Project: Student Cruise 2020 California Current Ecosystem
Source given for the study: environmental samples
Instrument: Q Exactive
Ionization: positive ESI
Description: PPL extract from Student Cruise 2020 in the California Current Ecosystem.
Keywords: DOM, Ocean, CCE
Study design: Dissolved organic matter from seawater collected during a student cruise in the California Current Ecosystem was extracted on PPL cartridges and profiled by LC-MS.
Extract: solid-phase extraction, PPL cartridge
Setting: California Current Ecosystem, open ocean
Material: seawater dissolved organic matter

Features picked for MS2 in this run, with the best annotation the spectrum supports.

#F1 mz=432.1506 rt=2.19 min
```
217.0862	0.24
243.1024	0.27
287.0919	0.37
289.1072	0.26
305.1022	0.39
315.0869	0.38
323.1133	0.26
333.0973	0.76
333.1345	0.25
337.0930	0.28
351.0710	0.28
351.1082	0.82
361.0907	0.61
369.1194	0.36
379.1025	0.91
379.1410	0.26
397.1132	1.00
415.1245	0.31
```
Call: Likely formula C18H22O11 ([M+NH4]+, ion C18H26NO11+).
Fragment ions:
  415.1245 C18H23O11+
  397.1132 C18H21O10+
  369.1194 C17H21O9+
  351.1082 C17H19O8+
  337.0930 C16H17O8+
  333.0973 C17H17O7+
  323.1133 C16H19O7+
  315.0869 C17H15O6+
  305.1022 C16H17O6+
  289.1072 C16H17O5+
  287.0919 C16H15O5+
  243.1024 C15H15O3+
  217.0862 C13H13O3+

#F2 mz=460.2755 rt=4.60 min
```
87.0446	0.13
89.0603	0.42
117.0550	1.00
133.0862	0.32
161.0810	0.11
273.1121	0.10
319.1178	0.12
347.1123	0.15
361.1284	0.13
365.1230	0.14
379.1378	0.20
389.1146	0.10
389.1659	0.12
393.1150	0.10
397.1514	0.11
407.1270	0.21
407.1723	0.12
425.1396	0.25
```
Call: Likely formula C19H38O11 ([M+NH4]+, ion C19H42NO11+). Class: Carboxylic acids and derivatives.
Fragment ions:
  161.0810 C7H13O4+
  133.0862 C6H13O3+
  117.0550 C5H9O3+
  89.0603 C4H9O2+
  87.0446 C4H7O2+
Candidates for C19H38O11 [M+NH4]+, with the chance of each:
  COC(=O)COCCOCCOCCOCCOCCOCCOCCOCCO (0.22)
  O=C(O)CCOCCOCCOCCOCCOCCOCCOCCOCCO (0.07)
  none of these (0.71)

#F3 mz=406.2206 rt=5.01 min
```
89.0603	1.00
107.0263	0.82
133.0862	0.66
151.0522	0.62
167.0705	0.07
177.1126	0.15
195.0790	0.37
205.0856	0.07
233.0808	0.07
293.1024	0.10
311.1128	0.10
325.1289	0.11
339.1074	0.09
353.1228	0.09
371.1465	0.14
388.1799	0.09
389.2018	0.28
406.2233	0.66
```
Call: Likely formula C16H33ClO8 ([M+NH4]+, ion C16H37ClNO8+). Class: Organooxygen compounds.
Fragment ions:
  406.2233 precursor
  195.0790 C8H16ClO3+
  177.1126 C8H17O4+
  167.0705 C9H11O3+
  151.0522 C6H12ClO2+
  133.0862 C6H13O3+
  107.0263 C4H8ClO+
  89.0603 C4H9O2+
Candidates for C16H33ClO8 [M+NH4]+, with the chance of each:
  OCCOCCOCCOCCOCCOCCOCCOCCCl (0.47)
  none of these (0.53)

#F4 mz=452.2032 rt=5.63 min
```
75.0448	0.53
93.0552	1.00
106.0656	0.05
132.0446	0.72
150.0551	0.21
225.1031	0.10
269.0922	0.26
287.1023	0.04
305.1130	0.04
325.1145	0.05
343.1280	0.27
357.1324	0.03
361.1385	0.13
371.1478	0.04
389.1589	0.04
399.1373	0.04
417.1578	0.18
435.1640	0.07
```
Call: Likely formula C21H26N2O8 ([M+NH4]+, ion C21H30N3O8+). Class: Benzene and substituted derivatives.
Fragment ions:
  343.1280 C15H21NO8+•
  225.1031 C14H13N2O+
  150.0551 C8H8NO2+
  132.0446 C8H6NO+
  106.0656 C7H8N+
  93.0552 C3H9O3+
  75.0448 C3H7O2+
Candidates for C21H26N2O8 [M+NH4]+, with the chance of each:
  O=C(Nc1ccc(Cc2ccc(NC(=O)OCC(O)CO)cc2)cc1)OCC(O)CO (in silico) (0.21)
  O=C(Nc1ccc(Cc2ccc(NC(=O)OC(CO)CO)cc2)cc1)OC(CO)CO (0.06)
  none of these (0.73)

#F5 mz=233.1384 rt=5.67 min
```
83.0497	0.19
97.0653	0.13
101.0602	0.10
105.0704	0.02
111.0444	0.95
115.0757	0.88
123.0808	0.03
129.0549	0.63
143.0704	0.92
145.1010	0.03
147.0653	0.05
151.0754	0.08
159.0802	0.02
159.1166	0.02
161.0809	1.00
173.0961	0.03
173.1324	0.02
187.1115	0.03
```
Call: Likely formula C11H20O5 ([M+H]+, ion C11H21O5+).
Fragment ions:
  161.0809 C7H13O4+
  151.0754 C9H11O2+
  147.0653 C6H11O4+
  143.0704 C7H11O3+
  129.0549 C6H9O3+
  115.0757 C6H11O2+
  111.0444 C6H7O2+
  101.0602 C5H9O2+
  97.0653 C6H9O+
  83.0497 C5H7O+
Candidates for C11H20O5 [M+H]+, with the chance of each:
  6-O-(4-hydroxybutyl) 1-O-methyl hexanedioate, COC(=O)CCCCC(=O)OCCCCO (0.26)
  7-(4-hydroxybutoxy)-7-oxoheptanoic acid, O=C(O)CCCCCC(=O)OCCCCO (0.16)
  neopentyl glycol adipate, CC(C)(CO)COC(=O)CCCCC(=O)O (0.03)
  none of these (0.55)

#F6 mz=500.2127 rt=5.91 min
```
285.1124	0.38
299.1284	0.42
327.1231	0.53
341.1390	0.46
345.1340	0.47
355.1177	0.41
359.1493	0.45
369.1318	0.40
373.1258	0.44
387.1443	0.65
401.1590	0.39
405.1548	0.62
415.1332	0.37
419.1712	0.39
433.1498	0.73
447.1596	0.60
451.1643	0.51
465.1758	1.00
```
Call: Composition C23H34NO11+; not identified further.
Fragment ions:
  465.1758 C23H29O10+
  433.1498 C22H25O9+
  419.1712 C22H27O8+
  405.1548 C21H25O8+
  387.1443 C21H23O7+
  359.1493 C20H23O6+
  341.1390 C20H21O5+

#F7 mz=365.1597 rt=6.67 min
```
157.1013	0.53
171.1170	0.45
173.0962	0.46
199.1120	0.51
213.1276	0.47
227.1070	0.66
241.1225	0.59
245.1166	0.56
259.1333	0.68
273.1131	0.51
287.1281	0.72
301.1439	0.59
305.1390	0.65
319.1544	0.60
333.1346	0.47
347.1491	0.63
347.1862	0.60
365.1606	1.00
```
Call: Composition C19H25O7+; not identified further.
Fragment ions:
  365.1606 precursor
  347.1491 C19H23O6+
  333.1346 C18H21O6+
  319.1544 C18H23O5+
  305.1390 C17H21O5+
  301.1439 C18H21O4+
  287.1281 C17H19O4+
  273.1131 C16H17O4+
  259.1333 C16H19O3+
  241.1225 C16H17O2+
  227.1070 C15H15O2+
  213.1276 C15H17O+
  199.1120 C14H15O+
  173.0962 C12H13O+
  171.1170 C13H15+
  157.1013 C12H13+

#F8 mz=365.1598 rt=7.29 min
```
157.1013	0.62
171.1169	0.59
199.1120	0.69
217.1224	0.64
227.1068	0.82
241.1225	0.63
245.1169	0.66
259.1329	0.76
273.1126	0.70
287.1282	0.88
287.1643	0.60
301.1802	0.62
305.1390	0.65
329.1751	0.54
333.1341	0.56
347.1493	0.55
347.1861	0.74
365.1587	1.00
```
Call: Composition C19H25O7+; not identified further.
Fragment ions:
  365.1587 precursor
  347.1493 C19H23O6+
  333.1341 C18H21O6+
  305.1390 C17H21O5+
  287.1643 C18H23O3+
  287.1282 C17H19O4+
  273.1126 C16H17O4+
  259.1329 C16H19O3+
  241.1225 C16H17O2+
  227.1068 C15H15O2+
  217.1224 C14H17O2+
  199.1120 C14H15O+
  171.1169 C13H15+
  157.1013 C12H13+

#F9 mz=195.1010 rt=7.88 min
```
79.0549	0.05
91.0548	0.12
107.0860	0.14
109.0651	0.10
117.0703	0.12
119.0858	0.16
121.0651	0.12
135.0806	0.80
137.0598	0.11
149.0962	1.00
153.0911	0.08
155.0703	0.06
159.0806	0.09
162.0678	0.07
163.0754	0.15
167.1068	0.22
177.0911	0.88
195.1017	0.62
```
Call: Likely formula C11H14O3 ([M+H]+, ion C11H15O3+).
Fragment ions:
  195.1017 precursor
  177.0911 C11H13O2+
  167.1068 C10H15O2+
  163.0754 C10H11O2+
  159.0806 C11H11O+
  155.0703 C8H11O3+
  153.0911 C9H13O2+
  149.0962 C10H13O+
  137.0598 C8H9O2+
  135.0806 C9H11O+
  121.0651 C8H9O+
  119.0858 C9H11+
  117.0703 C9H9+
  109.0651 C7H9O+
  107.0860 C8H11+
  91.0548 C7H7+
  79.0549 C6H7+

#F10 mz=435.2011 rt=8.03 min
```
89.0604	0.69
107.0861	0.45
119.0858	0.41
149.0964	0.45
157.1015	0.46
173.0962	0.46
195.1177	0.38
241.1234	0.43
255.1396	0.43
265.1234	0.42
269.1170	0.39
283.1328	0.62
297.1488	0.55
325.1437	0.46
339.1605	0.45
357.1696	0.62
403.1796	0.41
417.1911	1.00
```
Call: Likely formula C23H30O8 ([M+H]+, ion C23H31O8+).
Fragment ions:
  417.1911 C23H29O7+
  339.1605 C21H23O4+
  325.1437 C20H21O4+
  297.1488 C19H21O3+
  255.1396 C17H19O2+
  241.1234 C16H17O2+
  195.1177 C15H15+
  173.0962 C12H13O+
  157.1015 C12H13+
  149.0964 C10H13O+
  119.0858 C9H11+
  107.0861 C8H11+
  89.0604 C4H9O2+
Candidates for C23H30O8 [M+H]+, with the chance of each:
  COC(=O)C1CC(OC(C)=O)C(=O)C2C1(C)CCC1C(O)OC(c3ccoc3)CC12C (0.26)
  COCC1(O)CC(C(=O)OC)C2(C)CCC3C(=O)OC(c4ccoc4)CC3(C)C2C1=O (0.03)
  COC1=CC(C)C2CC3OC(=O)CC4C(C)(OC(C)=O)C(=O)C(O)C(C2(C)C1=O)C34C (0.03)
  none of these (0.68)

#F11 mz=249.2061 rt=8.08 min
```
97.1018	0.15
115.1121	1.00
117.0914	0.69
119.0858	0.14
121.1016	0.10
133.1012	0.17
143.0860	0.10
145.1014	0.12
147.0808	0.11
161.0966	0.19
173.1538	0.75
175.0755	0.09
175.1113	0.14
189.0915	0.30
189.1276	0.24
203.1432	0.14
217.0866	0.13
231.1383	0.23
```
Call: Likely formula C13H28O4 ([M+H]+, ion C13H29O4+). Class: Organooxygen compounds.
Fragment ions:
  173.1538 C10H21O2+
  133.1012 C10H13+
  121.1016 C9H13+
  119.0858 C9H11+
  117.0914 C6H13O2+
  115.1121 C7H15O+
  97.1018 C7H13+

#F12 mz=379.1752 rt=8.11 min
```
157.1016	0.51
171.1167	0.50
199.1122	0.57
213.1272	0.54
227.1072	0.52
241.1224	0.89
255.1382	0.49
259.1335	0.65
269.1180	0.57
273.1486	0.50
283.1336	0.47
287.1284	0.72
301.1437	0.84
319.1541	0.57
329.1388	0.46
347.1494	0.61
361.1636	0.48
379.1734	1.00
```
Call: Unknown.

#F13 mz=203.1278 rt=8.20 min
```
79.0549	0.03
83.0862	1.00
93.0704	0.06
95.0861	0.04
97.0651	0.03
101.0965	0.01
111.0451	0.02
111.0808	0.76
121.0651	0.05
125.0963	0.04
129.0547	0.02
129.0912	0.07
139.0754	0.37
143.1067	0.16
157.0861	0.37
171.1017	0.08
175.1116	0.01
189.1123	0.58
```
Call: Likely formula C10H18O4 ([M+H]+, ion C10H19O4+). Class: Fatty Acyls.
Fragment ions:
  189.1123 C9H17O4+
  171.1017 C9H15O3+
  157.0861 C8H13O3+
  143.1067 C8H15O2+
  139.0754 C8H11O2+
  129.0912 C7H13O2+
  121.0651 C8H9O+
  111.0808 C7H11O+
  93.0704 C7H9+
  83.0862 C6H11+
Candidates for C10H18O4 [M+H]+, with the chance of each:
  8-ethoxy-8-oxooctanoic acid, CCOC(=O)CCCCCCC(=O)O (0.18)
  Dimethyl suberate, COC(=O)CCCCCCC(=O)OC (0.13)
  Sebacic acid, O=C(O)CCCCCCCCC(=O)O (0.09)
  COC(=O)CCCCCCCC(=O)O (0.08)
  none of these (0.52)

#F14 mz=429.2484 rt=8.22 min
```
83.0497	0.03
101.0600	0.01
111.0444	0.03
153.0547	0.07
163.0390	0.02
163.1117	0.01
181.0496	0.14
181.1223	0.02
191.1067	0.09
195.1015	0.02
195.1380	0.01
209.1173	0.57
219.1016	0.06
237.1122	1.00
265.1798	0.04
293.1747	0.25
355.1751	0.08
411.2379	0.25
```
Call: Likely formula C22H36O8 ([M+H]+, ion C22H37O8+).
Fragment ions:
  237.1122 C13H17O4+
  219.1016 C13H15O3+
  209.1173 C12H17O3+
  191.1067 C12H15O2+
  181.0496 C9H9O4+
  153.0547 C8H9O3+

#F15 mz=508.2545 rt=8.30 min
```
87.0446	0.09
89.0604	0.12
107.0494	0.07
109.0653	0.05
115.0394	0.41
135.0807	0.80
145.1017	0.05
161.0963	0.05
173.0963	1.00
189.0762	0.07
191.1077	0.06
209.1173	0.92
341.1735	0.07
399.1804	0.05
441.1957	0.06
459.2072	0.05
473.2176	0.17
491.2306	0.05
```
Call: Likely formula C26H34O9 ([M+NH4]+, ion C26H38NO9+). Class: Benzene and substituted derivatives.
Fragment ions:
  491.2306 C26H35O9+
  473.2176 C26H33O8+
  209.1173 C12H17O3+
  191.1077 C12H15O2+
  189.0762 C8H13O5+
  173.0963 C12H13O+
  161.0963 C11H13O+
  145.1017 C11H13+
  135.0807 C9H11O+
  115.0394 C5H7O3+
  109.0653 C7H9O+
  107.0494 C7H7O+
  89.0604 C4H9O2+
  87.0446 C4H7O2+

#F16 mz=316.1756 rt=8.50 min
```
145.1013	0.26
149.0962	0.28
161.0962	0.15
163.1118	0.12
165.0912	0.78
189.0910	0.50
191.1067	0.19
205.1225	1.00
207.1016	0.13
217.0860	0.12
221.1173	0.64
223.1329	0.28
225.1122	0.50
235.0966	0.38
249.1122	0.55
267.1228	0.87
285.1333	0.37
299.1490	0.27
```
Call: Likely formula C15H22O6 ([M+NH4]+, ion C15H26NO6+).
Fragment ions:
  285.1333 C14H21O6+
  267.1228 C14H19O5+
  249.1122 C14H17O4+
  235.0966 C13H15O4+
  225.1122 C12H17O4+
  223.1329 C13H19O3+
  221.1173 C13H17O3+
  217.0860 C13H13O3+
  207.1016 C12H15O3+
  205.1225 C13H17O2+
  191.1067 C12H15O2+
  189.0910 C12H13O2+
  165.0912 C10H13O2+
  163.1118 C11H15O+
  161.0962 C11H13O+
  149.0962 C10H13O+
  145.1013 C11H13+

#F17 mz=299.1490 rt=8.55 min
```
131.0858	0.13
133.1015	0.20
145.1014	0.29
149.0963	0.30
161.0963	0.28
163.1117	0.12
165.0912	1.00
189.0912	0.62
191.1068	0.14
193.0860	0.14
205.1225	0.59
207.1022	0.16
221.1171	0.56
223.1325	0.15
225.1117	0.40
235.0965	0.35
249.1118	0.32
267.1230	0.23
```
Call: Likely formula C15H22O6 ([M+H]+, ion C15H23O6+).
Fragment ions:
  267.1230 C14H19O5+
  235.0965 C13H15O4+
  221.1171 C13H17O3+
  207.1022 C12H15O3+
  205.1225 C13H17O2+
  193.0860 C11H13O3+
  191.1068 C12H15O2+
  189.0912 C12H13O2+
  165.0912 C10H13O2+
  163.1117 C11H15O+
  161.0963 C11H13O+
  149.0963 C10H13O+
  145.1014 C11H13+
  133.1015 C10H13+
  131.0858 C10H11+

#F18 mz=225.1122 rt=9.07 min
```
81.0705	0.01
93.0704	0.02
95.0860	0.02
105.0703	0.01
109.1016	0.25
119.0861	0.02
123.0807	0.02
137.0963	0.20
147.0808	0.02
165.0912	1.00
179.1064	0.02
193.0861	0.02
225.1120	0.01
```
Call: Likely formula C12H16O4 ([M+H]+, ion C12H17O4+).
Fragment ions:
  225.1120 precursor
  165.0912 C10H13O2+
  137.0963 C9H13O+
  109.1016 C8H13+
Candidates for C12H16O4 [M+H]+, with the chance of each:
  COC(=O)C12CCC(C)(C(=O)C1=O)C2(C)C (0.25)
  CC(=O)OC1CC2C(=O)C(=O)C1(C)C2(C)C (0.25)
  methyl 5-methyl-2,6-dioxobicyclo[3.3.1]nonane-1-carboxylate, COC(=O)C12CCC(=O)C(C)(CCC1=O)C2 (0.12)
  C=C(C)C1(C(=O)OC)CCC(=O)C(C)C1=O (0.09)
  none of these (0.29)

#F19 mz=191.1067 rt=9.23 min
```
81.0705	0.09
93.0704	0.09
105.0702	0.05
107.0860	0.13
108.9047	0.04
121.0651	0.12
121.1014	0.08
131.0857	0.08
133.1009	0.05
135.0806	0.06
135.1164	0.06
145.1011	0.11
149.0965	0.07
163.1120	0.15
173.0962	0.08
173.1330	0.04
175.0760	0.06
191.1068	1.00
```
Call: Composition C12H15O2+; not identified further.
Fragment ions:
  191.1068 precursor
  175.0760 C11H11O2+
  173.0962 C12H13O+
  163.1120 C11H15O+
  149.0965 C10H13O+
  145.1011 C11H13+
  135.1164 C10H15+
  135.0806 C9H11O+
  133.1009 C10H13+
  131.0857 C10H11+
  121.1014 C9H13+
  121.0651 C8H9O+
  107.0860 C8H11+
  105.0702 C8H9+
  93.0704 C7H9+
  81.0705 C6H9+

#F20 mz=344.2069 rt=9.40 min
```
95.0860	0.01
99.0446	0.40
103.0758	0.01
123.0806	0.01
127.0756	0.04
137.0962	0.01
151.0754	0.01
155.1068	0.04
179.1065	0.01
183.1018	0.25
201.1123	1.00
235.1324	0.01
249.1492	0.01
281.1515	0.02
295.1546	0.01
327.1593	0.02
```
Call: Composition C17H30NO6+; not identified further.
Fragment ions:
  201.1123 C10H17O4+
  183.1018 C10H15O3+
  127.0756 C7H11O2+
  99.0446 C5H7O2+

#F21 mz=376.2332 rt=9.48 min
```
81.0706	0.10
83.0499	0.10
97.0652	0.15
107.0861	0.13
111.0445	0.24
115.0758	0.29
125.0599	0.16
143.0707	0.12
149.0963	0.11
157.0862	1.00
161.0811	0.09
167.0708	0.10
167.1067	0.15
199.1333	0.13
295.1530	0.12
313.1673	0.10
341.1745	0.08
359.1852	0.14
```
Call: Likely formula C18H30O7 ([M+NH4]+, ion C18H34NO7+).
Fragment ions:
  199.1333 C11H19O3+
  167.1067 C10H15O2+
  167.0708 C9H11O3+
  161.0811 C7H13O4+
  157.0862 C8H13O3+
  149.0963 C10H13O+
  143.0707 C7H11O3+
  125.0599 C7H9O2+
  115.0758 C6H11O2+
  111.0445 C6H7O2+
  107.0861 C8H11+
  97.0652 C6H9O+
  83.0499 C5H7O+
  81.0706 C6H9+

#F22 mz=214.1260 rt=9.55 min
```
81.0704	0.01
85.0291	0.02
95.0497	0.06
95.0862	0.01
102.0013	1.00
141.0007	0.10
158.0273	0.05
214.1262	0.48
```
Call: [M+H]+ of C11H19NOS: Octhilinone, CCCCCCCCn1sccc1=O.
Fragment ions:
  214.1262 precursor
  102.0013 C3H4NOS+
  95.0497 C6H7O+
Candidates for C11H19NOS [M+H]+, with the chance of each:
  Octhilinone, CCCCCCCCn1sccc1=O (0.93)
  none of these (0.07)

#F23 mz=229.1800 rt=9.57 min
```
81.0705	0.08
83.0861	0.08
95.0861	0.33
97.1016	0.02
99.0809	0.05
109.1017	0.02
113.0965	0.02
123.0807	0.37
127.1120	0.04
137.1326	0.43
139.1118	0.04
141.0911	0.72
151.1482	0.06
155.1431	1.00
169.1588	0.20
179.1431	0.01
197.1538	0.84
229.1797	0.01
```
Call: Likely formula C13H24O3 ([M+H]+, ion C13H25O3+).
Fragment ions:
  229.1797 precursor
  197.1538 C12H21O2+
  169.1588 C11H21O+
  155.1431 C10H19O+
  151.1482 C11H19+
  141.0911 C8H13O2+
  137.1326 C10H17+
  123.0807 C8H11O+
  99.0809 C6H11O+
  95.0861 C7H11+
  83.0861 C6H11+
  81.0705 C6H9+

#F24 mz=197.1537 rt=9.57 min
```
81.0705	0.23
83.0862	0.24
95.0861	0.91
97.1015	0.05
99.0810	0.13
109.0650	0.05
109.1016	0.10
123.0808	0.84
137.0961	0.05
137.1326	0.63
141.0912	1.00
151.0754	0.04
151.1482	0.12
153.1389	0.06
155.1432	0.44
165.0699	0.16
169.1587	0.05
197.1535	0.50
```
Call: Composition C12H21O2+; not identified further. Possibly an in-source product of F23.
Fragment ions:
  197.1535 precursor
  169.1587 C11H21O+
  155.1432 C10H19O+
  151.1482 C11H19+
  141.0912 C8H13O2+
  137.1326 C10H17+
  137.0961 C9H13O+
  123.0808 C8H11O+
  109.1016 C8H13+
  109.0650 C7H9O+
  99.0810 C6H11O+
  97.1015 C7H13+
  95.0861 C7H11+
  83.0862 C6H11+
  81.0705 C6H9+

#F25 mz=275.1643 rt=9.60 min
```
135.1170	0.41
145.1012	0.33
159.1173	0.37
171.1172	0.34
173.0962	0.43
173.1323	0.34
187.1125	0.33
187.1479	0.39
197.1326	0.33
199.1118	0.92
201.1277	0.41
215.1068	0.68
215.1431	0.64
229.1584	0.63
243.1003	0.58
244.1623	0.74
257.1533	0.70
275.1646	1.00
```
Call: Composition C17H23O3+; not identified further.
Fragment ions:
  275.1646 precursor
  215.1431 C15H19O+
  215.1068 C14H15O2+
  201.1277 C14H17O+
  199.1118 C14H15O+
  197.1326 C15H17+
  187.1479 C14H19+
  187.1125 C13H15O+
  173.1323 C13H17+
  173.0962 C12H13O+
  171.1172 C13H15+
  159.1173 C12H15+
  145.1012 C11H13+
  135.1170 C10H15+

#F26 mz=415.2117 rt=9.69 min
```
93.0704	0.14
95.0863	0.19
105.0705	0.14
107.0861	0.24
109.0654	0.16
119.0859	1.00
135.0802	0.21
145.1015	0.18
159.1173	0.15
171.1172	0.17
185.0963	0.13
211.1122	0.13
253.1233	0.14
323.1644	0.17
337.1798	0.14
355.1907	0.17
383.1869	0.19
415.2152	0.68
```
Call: Composition C24H31O6+; not identified further.
Fragment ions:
  415.2152 precursor
  383.1869 C23H27O5+
  355.1907 C22H27O4+
  323.1644 C21H23O3+
  253.1233 C17H17O2+
  211.1122 C15H15O+
  185.0963 C13H13O+
  171.1172 C13H15+
  159.1173 C12H15+
  145.1015 C11H13+
  135.0802 C9H11O+
  119.0859 C9H11+
  109.0654 C7H9O+
  107.0861 C8H11+
  105.0705 C8H9+
  95.0863 C7H11+
  93.0704 C7H9+

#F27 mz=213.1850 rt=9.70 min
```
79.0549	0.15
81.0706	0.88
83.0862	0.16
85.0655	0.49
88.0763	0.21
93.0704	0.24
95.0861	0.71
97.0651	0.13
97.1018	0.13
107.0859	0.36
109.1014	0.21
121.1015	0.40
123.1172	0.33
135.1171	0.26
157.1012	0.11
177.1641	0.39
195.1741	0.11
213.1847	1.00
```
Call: Likely formula C13H24O2 ([M+H]+, ion C13H25O2+).
Fragment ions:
  213.1847 precursor
  195.1741 C13H23O+
  177.1641 C13H21+
  135.1171 C10H15+
  123.1172 C9H15+
  109.1014 C8H13+
  107.0859 C8H11+
  97.1018 C7H13+
  97.0651 C6H9O+
  95.0861 C7H11+
  93.0704 C7H9+
  85.0655 C5H9O+
  83.0862 C6H11+
  81.0706 C6H9+
  79.0549 C6H7+

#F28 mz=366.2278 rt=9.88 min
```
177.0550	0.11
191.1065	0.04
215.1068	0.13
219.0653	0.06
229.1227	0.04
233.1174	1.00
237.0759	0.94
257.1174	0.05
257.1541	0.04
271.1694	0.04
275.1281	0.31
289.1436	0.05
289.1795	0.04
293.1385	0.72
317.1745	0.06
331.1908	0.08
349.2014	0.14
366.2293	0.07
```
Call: Likely formula C20H28O5 ([M+NH4]+, ion C20H32NO5+).
Fragment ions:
  366.2293 precursor
  349.2014 C20H29O5+
  331.1908 C20H27O4+
  293.1385 C16H21O5+
  289.1436 C17H21O4+
  237.0759 C12H13O5+
  233.1174 C14H17O3+
  177.0550 C10H9O3+

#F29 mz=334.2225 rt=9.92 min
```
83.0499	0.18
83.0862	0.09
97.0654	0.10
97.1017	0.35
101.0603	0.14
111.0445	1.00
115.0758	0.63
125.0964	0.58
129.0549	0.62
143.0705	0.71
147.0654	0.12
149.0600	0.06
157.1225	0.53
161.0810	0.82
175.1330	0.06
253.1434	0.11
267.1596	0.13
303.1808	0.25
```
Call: Likely formula C16H28O6 ([M+NH4]+, ion C16H32NO6+). Class: Fatty Acyls.
Fragment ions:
  303.1808 C15H27O6+
  267.1596 C15H23O4+
  175.1330 C9H19O3+
  161.0810 C7H13O4+
  157.1225 C9H17O2+
  149.0600 C9H9O2+
  147.0654 C6H11O4+
  143.0705 C7H11O3+
  129.0549 C6H9O3+
  125.0964 C8H13O+
  115.0758 C6H11O2+
  111.0445 C6H7O2+
  101.0603 C5H9O2+
  97.1017 C7H13+
  97.0654 C6H9O+
  83.0862 C6H11+
  83.0499 C5H7O+
